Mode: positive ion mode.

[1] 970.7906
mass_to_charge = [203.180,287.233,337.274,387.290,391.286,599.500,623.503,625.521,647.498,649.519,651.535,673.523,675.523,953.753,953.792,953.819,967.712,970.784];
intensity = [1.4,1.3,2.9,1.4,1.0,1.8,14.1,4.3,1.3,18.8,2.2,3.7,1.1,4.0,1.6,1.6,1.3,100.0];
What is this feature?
The ion is C63H104NO6+. Likely class: Glycerolipids. (p = 0.99). RT = 10.0 min.
Peak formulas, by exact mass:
- 203.180 C15H23+
- 337.274 C21H37O3+
- 387.290 C25H39O3+
- 391.286 C24H39O4+
- 623.503 C41H67O4+
- 625.521 C41H69O4+
- 649.519 C43H69O4+
- 651.535 C43H71O4+
- 673.523 C45H69O4+
- 970.784 C63H104NO6+ (precursor)

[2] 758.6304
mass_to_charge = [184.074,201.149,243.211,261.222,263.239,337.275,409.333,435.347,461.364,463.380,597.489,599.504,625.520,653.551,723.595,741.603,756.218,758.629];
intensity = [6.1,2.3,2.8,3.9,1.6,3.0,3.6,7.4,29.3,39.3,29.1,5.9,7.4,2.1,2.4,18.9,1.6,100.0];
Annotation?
[M+NH4]+ of TG 44:5, C47H80O6 (rule-based lipid annotation). RT = 8.8 min.
Peak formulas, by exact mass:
- 201.149 C11H21O3+
- 243.211 C18H27+
- 261.222 C18H29O+
- 263.239 C18H31O+
- 337.275 C21H37O3+
- 409.333 C25H45O4+
- 435.347 C27H47O4+
- 461.364 C29H49O4+
- 463.380 C29H51O4+
- 597.489 C39H65O4+
- 599.504 C39H67O4+
- 625.520 C41H69O4+
- 653.551 C43H73O4+
- 723.595 C47H79O5+
- 741.603 C47H81O6+
- 758.629 C47H84NO6+ (precursor)

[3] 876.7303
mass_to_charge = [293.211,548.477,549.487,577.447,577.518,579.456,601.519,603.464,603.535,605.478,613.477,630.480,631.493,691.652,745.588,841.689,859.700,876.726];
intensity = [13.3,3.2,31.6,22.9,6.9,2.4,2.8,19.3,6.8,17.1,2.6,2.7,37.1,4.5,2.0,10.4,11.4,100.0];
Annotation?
Tentative: TG 50:4;O2 (C53H94O8, [M+NH4]+). Only the total of carbons and double bonds is known. Class: triacylglycerol. RT = 8.7 min.
Peak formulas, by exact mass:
- 293.211 C18H29O3+
- 549.487 C35H65O4+
- 577.447 C35H61O6+
- 577.518 C37H69O4+
- 603.464 C37H63O6+
- 605.478 C37H65O6+
- 631.493 C39H67O6+
- 859.700 C53H95O8+
- 876.726 C53H98NO8+ (precursor)

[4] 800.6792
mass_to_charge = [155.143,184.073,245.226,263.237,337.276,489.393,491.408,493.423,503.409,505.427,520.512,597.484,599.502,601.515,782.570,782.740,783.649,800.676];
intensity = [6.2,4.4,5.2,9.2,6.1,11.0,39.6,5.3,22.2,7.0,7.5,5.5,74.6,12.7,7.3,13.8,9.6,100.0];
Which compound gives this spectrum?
Level 3: TG 47:5 | C50H86O6 | [M+NH4]+. RT = 9.3 min.
Peak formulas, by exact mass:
- 155.143 C10H19O+
- 245.226 C18H29+
- 263.237 C18H31O+
- 337.276 C21H37O3+
- 489.393 C31H53O4+
- 491.408 C31H55O4+
- 503.409 C32H55O4+
- 505.427 C32H57O4+
- 520.512 C34H66NO2+
- 783.649 C50H87O6+
- 800.676 C50H90NO6+ (precursor)

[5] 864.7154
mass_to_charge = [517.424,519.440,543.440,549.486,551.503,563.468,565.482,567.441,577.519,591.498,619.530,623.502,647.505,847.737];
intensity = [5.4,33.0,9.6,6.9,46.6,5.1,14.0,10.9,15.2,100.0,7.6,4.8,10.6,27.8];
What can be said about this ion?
Tentative composition C55H94NO6+. RT = 9.5 min.
Peak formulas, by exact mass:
- 517.424 C33H57O4+
- 543.440 C35H59O4+
- 551.503 C35H67O4+
- 563.468 C35H63O5+
- 565.482 C35H65O5+
- 567.441 C37H59O4+
- 577.519 C37H69O4+
- 591.498 C37H67O5+
- 619.530 C39H71O5+
- 647.505 C43H67O4+

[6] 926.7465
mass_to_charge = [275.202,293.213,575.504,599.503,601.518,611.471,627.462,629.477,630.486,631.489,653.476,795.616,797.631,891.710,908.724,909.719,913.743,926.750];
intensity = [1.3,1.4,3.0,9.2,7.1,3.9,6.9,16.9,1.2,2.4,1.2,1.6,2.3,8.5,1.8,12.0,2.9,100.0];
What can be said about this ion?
The ion is C55H101NNaO8+. This ion alone may not settle the call. (p = 0.94). RT = 8.9 min.
Peak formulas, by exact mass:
- 275.202 C18H27O2+
- 293.213 C18H29O3+
- 627.462 C37H64NaO6+
- 653.476 C39H66NaO6+
- 795.616 C48H84NaO7+
- 797.631 C48H86NaO7+
- 909.719 C55H98NaO8+
- 926.750 C55H101NNaO8+ (precursor)

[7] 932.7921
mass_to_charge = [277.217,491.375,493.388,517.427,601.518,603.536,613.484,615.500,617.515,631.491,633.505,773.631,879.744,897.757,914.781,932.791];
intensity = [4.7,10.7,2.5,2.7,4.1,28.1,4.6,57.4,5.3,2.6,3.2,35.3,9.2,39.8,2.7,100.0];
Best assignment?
Level 3: C57H102O8 | [M+NH4]+ | TG 54:4;O2 or isomer. Only the total of carbons and double bonds is known. (triacylglycerol). RT = 8.8 min.
Peak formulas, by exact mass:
- 277.217 C18H29O2+
- 615.500 C39H67O5+
- 773.631 C48H85O7+
- 897.757 C57H101O7+
- 932.791 C57H106NO8+ (precursor)

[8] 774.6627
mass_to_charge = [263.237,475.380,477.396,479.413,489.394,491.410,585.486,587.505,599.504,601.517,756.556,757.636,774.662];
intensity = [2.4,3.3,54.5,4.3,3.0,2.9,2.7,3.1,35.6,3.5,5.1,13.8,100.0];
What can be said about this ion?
[M+NH4]+ of TG 45:4, C48H84O6 (rule-based lipid annotation). Sum composition; the individual chains are not resolved. RT = 9.2 min.
Peak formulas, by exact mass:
- 263.237 C18H31O+
- 475.380 C30H51O4+
- 477.396 C30H53O4+
- 479.413 C30H55O4+
- 489.394 C31H53O4+
- 491.410 C31H55O4+
- 587.505 C38H67O4+
- 599.504 C39H67O4+
- 757.636 C48H85O6+
- 774.662 C48H88NO6+ (precursor)

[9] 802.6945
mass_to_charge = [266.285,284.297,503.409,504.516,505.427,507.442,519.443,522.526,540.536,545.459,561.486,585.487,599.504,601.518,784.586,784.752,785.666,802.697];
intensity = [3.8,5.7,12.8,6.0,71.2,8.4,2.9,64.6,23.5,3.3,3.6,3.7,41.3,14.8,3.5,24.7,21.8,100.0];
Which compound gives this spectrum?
The ion is C50H92NO6+. (p = 0.99). RT = 9.5 min.
Peak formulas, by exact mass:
- 266.285 C18H36N+
- 284.297 C18H38NO+
- 503.409 C32H55O4+
- 504.516 C34H66NO+
- 505.427 C32H57O4+
- 507.442 C32H59O4+
- 519.443 C33H59O4+
- 522.526 C34H68NO2+
- 540.536 C34H70NO3+
- 545.459 C35H61O4+
- 585.487 C38H65O4+
- 599.504 C39H67O4+
- 601.518 C39H69O4+
- 785.666 C50H89O6+
- 802.697 C50H92NO6+ (precursor)

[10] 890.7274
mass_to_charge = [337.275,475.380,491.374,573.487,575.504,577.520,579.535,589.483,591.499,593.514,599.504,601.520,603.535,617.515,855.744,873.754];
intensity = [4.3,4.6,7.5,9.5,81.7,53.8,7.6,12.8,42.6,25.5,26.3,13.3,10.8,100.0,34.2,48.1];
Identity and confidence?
Tentative composition C57H96NO6+. RT = 9.7 min.
Peak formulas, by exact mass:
- 337.275 C21H37O3+
- 475.380 C30H51O4+
- 491.374 C30H51O5+
- 573.487 C37H65O4+
- 575.504 C37H67O4+
- 577.520 C37H69O4+
- 579.535 C37H71O4+
- 589.483 C37H65O5+
- 591.499 C37H67O5+
- 593.514 C37H69O5+
- 599.504 C39H67O4+
- 601.520 C39H69O4+
- 603.535 C39H71O4+
- 617.515 C39H69O5+

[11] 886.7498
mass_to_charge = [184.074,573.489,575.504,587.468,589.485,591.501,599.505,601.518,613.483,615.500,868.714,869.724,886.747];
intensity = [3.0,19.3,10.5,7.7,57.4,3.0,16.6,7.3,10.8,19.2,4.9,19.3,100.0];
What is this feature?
Tentative composition C55H100NO7+. RT = 9.0 min.
Peak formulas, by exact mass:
- 573.489 C37H65O4+
- 575.504 C37H67O4+
- 587.468 C37H63O5+
- 589.485 C37H65O5+
- 591.501 C37H67O5+
- 599.505 C39H67O4+
- 601.518 C39H69O4+
- 613.483 C39H65O5+
- 615.500 C39H67O5+
- 869.724 C55H97O7+
- 886.747 C55H100NO7+ (precursor)

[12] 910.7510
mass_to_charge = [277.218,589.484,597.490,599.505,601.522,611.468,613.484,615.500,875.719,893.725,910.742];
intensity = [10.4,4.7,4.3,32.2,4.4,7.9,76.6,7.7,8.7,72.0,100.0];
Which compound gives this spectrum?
C57H96O7, [M+NH4]+: TG 54:7;O or an isomer (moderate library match). RT = 9.1 min.
Peak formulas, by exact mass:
- 277.218 C18H29O2+
- 599.505 C39H67O4+
- 601.522 C39H69O4+
- 611.468 C39H63O5+
- 613.484 C39H65O5+
- 615.500 C39H67O5+
- 910.742 C57H100NO7+ (precursor)

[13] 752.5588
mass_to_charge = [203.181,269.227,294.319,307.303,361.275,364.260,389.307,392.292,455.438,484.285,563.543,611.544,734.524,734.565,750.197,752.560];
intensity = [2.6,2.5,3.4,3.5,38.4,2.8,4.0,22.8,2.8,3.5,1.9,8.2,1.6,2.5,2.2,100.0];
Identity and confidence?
The ion is C43H79NO7P+. Likely class: Glycerophospholipids. (p = 0.99). RT = 10.0 min.
Peak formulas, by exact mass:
- 269.227 C20H29+
- 361.275 C23H37O3+
- 364.260 C18H39NO4P+
- 389.307 C25H41O3+
- 392.292 C20H43NO4P+
- 484.285 C25H43NO6P+
- 563.543 C37H71O3+
- 611.544 C41H71O3+
- 752.560 C43H79NO7P+ (precursor)

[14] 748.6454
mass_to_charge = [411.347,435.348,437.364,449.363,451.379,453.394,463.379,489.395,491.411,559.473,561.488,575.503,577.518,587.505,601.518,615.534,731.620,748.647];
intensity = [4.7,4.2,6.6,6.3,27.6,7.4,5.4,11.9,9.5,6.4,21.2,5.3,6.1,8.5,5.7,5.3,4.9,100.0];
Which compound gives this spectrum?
[M+NH4]+ of TG 43:3, C46H82O6 (rule-based lipid annotation). Only the total of carbons and double bonds is known. RT = 9.2 min.
Peak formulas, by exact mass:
- 411.347 C25H47O4+
- 435.348 C27H47O4+
- 437.364 C27H49O4+
- 449.363 C28H49O4+
- 451.379 C28H51O4+
- 453.394 C28H53O4+
- 463.379 C29H51O4+
- 489.395 C31H53O4+
- 491.411 C31H55O4+
- 559.473 C36H63O4+
- 561.488 C36H65O4+
- 575.503 C37H67O4+
- 587.505 C38H67O4+
- 601.518 C39H69O4+
- 615.534 C40H71O4+
- 731.620 C46H83O6+
- 748.647 C46H86NO6+ (precursor)

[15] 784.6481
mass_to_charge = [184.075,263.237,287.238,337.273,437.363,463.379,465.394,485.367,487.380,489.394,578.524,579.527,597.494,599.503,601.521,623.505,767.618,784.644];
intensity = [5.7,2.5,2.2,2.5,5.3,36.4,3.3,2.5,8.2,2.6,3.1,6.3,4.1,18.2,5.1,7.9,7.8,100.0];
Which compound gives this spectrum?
Level 3: TG 46:6 | C49H82O6 | [M+NH4]+. Only the total of carbons and double bonds is known. RT = 9.0 min.
Peak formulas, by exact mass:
- 263.237 C18H31O+
- 287.238 C20H31O+
- 437.363 C27H49O4+
- 463.379 C29H51O4+
- 465.394 C29H53O4+
- 487.380 C31H51O4+
- 489.394 C31H53O4+
- 599.503 C39H67O4+
- 601.521 C39H69O4+
- 623.505 C41H67O4+
- 767.618 C49H83O6+
- 784.644 C49H86NO6+ (precursor)

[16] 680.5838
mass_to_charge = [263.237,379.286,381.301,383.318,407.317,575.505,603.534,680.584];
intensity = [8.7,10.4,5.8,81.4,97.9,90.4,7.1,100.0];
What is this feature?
C41H78NO6+; most likely C41H74O6 as [M+NH4]+. No structure assigned. Likely class: Glycerolipids. (p = 1.00). RT = 8.6 min.
Peak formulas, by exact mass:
- 263.237 C18H31O+
- 379.286 C23H39O4+
- 381.301 C23H41O4+
- 383.318 C23H43O4+
- 407.317 C25H43O4+
- 575.505 C37H67O4+
- 603.534 C39H71O4+
- 680.584 C41H78NO6+ (precursor)

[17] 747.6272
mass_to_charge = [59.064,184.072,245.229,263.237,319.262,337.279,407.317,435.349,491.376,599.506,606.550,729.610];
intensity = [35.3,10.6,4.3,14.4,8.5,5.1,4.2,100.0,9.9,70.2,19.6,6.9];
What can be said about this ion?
The ion is C45H83N2O6+. This ion alone may not settle the call. (p = 0.96). RT = 8.6 min.
Peak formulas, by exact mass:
- 263.237 C18H31O+
- 407.317 C25H43O4+
- 435.349 C27H47O4+
- 491.376 C30H51O5+
- 599.506 C39H67O4+
- 606.550 C38H72NO4+

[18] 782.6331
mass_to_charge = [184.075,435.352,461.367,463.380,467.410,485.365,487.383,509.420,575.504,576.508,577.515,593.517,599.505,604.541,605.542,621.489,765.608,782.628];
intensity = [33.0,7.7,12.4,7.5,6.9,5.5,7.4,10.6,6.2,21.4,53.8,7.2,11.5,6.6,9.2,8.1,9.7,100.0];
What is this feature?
Formula only (level 4): ion C49H84NO6+; adduct uncertain. RT = 8.7 min.
Peak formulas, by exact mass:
- 435.352 C30H45NO+•
- 461.367 C32H47NO+•
- 463.380 C29H51O4+
- 467.410 C29H55O4+
- 485.365 C31H49O4+
- 509.420 C31H57O5+
- 575.504 C37H67O4+
- 593.517 C37H69O5+
- 599.505 C39H67O4+
- 604.541 C39H72O4+•
- 605.542 C38H71NO4+•
- 621.489 C41H65O4+
- 765.608 C49H81O6+
- 782.628 C49H84NO6+ (precursor)

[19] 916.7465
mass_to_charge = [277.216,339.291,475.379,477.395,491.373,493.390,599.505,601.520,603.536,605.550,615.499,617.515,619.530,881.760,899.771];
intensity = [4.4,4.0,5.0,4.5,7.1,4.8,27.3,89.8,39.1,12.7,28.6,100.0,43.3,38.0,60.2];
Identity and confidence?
Tentative composition C59H98NO6+. RT = 9.7 min.
Peak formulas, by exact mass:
- 277.216 C18H29O2+
- 339.291 C21H39O3+
- 475.379 C30H51O4+
- 477.395 C30H53O4+
- 491.373 C30H51O5+
- 493.390 C30H53O5+
- 599.505 C39H67O4+
- 601.520 C39H69O4+
- 603.536 C39H71O4+
- 605.550 C39H73O4+
- 615.499 C39H67O5+
- 617.515 C39H69O5+
- 619.530 C39H71O5+

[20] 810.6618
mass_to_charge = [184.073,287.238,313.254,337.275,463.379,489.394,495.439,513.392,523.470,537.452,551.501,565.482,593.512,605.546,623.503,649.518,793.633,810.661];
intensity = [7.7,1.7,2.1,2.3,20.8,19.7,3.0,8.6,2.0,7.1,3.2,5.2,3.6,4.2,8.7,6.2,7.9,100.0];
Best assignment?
triacylglycerol; TG 48:7; C51H84O6; [M+NH4]+. Only the total of carbons and double bonds is known. RT = 9.1 min.
Peak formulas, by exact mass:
- 287.238 C20H31O+
- 313.254 C22H33O+
- 337.275 C21H37O3+
- 463.379 C29H51O4+
- 489.394 C31H53O4+
- 537.452 C33H61O5+
- 565.482 C35H65O5+
- 623.503 C41H67O4+
- 649.518 C43H69O4+
- 793.633 C51H85O6+
- 810.661 C51H88NO6+ (precursor)

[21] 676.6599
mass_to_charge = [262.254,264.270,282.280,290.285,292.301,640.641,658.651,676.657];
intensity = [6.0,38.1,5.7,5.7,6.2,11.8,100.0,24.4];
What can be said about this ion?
Cer 18:1;O2/26:1, C44H85NO3, [M+H]+; ceramide by its class-specific fragments. Double-bond positions are not determined. RT = 8.9 min.
Peak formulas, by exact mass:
- 262.254 C18H32N+
- 264.270 C18H34N+
- 282.280 C18H36NO+
- 290.285 C20H36N+
- 292.301 C20H38N+
- 640.641 C44H82NO+
- 658.651 C44H84NO2+
- 676.657 C44H86NO3+ (precursor)

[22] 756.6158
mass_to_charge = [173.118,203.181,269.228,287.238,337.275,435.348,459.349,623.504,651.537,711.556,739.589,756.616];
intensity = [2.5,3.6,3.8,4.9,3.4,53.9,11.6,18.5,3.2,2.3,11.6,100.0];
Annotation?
Lipid: TG 44:6 (C47H78O6, [M+NH4]+). Sum composition; the individual chains are not resolved. RT = 8.6 min.
Peak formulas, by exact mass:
- 173.118 C9H17O3+
- 203.181 C15H23+
- 269.228 C20H29+
- 287.238 C20H31O+
- 337.275 C21H37O3+
- 435.348 C27H47O4+
- 459.349 C29H47O4+
- 623.504 C41H67O4+
- 651.537 C43H71O4+
- 711.556 C45H75O6+
- 739.589 C47H79O6+
- 756.616 C47H82NO6+ (precursor)

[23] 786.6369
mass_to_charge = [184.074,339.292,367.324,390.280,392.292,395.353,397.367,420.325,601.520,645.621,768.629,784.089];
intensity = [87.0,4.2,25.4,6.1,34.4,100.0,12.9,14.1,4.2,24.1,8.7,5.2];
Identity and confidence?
The ion is C45H89NO7P+. Likely class: Glycerophospholipids. (p = 1.00). RT = 8.6 min.
Peak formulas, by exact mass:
- 184.074 C5H15NO4P+
- 339.292 C21H39O3+
- 367.324 C26H41N+•
- 392.292 C20H43NO4P+
- 395.353 C25H47O3+
- 397.367 C25H49O3+
- 645.621 C43H81O3+
- 768.629 C45H87NO6P+

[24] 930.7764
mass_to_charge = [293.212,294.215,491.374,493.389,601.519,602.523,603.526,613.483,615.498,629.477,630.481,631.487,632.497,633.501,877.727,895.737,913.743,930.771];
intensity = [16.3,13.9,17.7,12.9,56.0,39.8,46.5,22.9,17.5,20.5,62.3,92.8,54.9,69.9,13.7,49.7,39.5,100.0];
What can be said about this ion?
The ion is best explained as C57H104NO8+. RT = 8.8 min.
Peak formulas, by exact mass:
- 293.212 C18H29O3+
- 491.374 C30H51O5+
- 493.389 C30H53O5+
- 601.519 C39H69O4+
- 603.526 C38H69NO4+•
- 613.483 C39H65O5+
- 615.498 C39H67O5+
- 629.477 C39H65O6+
- 633.501 C38H67NO6+•
- 877.727 C57H97O6+
- 895.737 C57H99O7+
- 930.771 C57H104NO8+ (precursor)

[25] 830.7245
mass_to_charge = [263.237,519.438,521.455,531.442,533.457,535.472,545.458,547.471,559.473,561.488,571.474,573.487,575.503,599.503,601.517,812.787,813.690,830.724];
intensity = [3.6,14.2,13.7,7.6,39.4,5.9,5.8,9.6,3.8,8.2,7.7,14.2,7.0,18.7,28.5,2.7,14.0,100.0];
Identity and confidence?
The ion is C52H96NO6+. Likely class: Glycerolipids. (p = 0.98). RT = 9.8 min.
Peak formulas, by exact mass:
- 263.237 C18H31O+
- 531.442 C34H59O4+
- 533.457 C34H61O4+
- 535.472 C34H63O4+
- 545.458 C35H61O4+
- 559.473 C36H63O4+
- 561.488 C36H65O4+
- 571.474 C37H63O4+
- 573.487 C37H65O4+
- 575.503 C37H67O4+
- 599.503 C39H67O4+
- 830.724 C52H96NO6+ (precursor)

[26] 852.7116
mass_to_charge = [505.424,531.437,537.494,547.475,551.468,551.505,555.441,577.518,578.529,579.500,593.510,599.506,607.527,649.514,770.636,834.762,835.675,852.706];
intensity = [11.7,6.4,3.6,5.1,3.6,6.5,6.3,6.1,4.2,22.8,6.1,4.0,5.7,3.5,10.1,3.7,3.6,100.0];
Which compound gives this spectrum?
Level 3: TG 51:7 | C54H90O6 | [M+NH4]+. Only the total of carbons and double bonds is known. RT = 9.6 min.
Peak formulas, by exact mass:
- 537.494 C37H63NO+•
- 547.475 C35H63O4+
- 551.468 C34H63O5+
- 551.505 C35H67O4+
- 555.441 C36H59O4+
- 578.529 C40H68NO+
- 579.500 C36H67O5+
- 599.506 C39H67O4+
- 852.706 C54H94NO6+ (precursor)

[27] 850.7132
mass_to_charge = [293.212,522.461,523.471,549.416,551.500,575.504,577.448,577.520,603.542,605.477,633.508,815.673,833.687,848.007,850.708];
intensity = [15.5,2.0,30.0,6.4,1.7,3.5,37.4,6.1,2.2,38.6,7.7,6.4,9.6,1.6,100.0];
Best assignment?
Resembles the [M+NH4]+ spectrum of TG 50:4;O2 (m/z 876.7287); the precursor differs by -C2H2. Ion C51H96NO8+, neutral C51H92O8. The formula is firmer than the structure. RT = 8.6 min.
Peak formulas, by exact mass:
- 293.212 C18H29O3+
- 523.471 C33H63O4+
- 577.448 C35H61O6+
- 577.520 C37H69O4+
- 605.477 C37H65O6+
- 833.687 C51H93O8+
- 850.708 C51H96NO8+ (precursor)

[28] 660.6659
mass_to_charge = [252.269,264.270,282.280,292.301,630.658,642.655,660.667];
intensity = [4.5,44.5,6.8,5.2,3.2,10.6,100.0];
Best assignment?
The ion is C44H86NO2+. Likely class: Sphingolipids. (p = 1.00). RT = 9.3 min.
Peak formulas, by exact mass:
- 252.269 C17H34N+
- 264.270 C18H34N+
- 282.280 C18H36NO+
- 292.301 C20H38N+
- 630.658 C43H84NO+
- 642.655 C44H84NO+
- 660.667 C44H86NO2+ (precursor)

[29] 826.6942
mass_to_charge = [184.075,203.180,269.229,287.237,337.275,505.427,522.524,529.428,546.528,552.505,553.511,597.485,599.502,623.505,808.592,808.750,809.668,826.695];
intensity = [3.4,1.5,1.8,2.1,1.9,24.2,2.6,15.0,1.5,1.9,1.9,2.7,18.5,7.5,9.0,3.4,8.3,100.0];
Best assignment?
triacylglycerol; TG 49:6; C52H88O6; [M+NH4]+. RT = 9.4 min.
Peak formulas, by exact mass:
- 203.180 C15H23+
- 287.237 C20H31O+
- 337.275 C21H37O3+
- 505.427 C32H57O4+
- 522.524 C34H68NO2+
- 529.428 C34H57O4+
- 546.528 C36H68NO2+
- 599.502 C39H67O4+
- 623.505 C41H67O4+
- 809.668 C52H89O6+
- 826.695 C52H92NO6+ (precursor)

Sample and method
Study organism: Homo sapiens/Rattus norvegicus
This injection: method: QTOF positive mode
Project: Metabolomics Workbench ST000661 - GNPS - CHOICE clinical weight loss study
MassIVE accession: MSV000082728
